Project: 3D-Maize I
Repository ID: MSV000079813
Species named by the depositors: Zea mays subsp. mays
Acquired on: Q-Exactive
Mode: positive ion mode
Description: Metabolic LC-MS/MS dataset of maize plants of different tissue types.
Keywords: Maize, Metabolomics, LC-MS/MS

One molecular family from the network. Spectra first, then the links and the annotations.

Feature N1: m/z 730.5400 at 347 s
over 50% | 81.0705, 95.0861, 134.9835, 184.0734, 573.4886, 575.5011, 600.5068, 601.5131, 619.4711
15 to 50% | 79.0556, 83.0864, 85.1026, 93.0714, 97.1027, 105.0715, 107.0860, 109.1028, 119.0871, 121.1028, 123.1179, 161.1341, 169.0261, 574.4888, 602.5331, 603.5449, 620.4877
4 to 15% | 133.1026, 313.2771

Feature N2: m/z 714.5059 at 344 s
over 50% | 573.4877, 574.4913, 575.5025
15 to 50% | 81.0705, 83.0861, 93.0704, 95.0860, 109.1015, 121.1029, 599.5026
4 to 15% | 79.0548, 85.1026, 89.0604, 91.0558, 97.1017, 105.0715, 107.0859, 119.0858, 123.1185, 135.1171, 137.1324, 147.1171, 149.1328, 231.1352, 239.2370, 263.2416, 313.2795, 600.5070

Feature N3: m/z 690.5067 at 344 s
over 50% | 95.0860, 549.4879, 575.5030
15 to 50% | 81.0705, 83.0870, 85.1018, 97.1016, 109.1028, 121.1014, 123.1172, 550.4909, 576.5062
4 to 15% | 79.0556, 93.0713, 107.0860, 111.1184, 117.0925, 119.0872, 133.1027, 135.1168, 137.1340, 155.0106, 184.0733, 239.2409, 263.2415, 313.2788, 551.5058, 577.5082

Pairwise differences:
N3 to N2: +23.9992, +C2
N2 to N1: +16.0341, +CH4

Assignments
N2: Lipid: PE 34:3 (C39H72NO8P, [M+H]+). Only the total of carbons and double bonds is known.
N3: Ion formula C37H73NO8P+; adduct and structure open.
N1: PC 32:2, C40H76NO8P, [M+H]+; phosphatidylcholine by its class-specific fragments. Sum composition; the individual chains are not resolved.
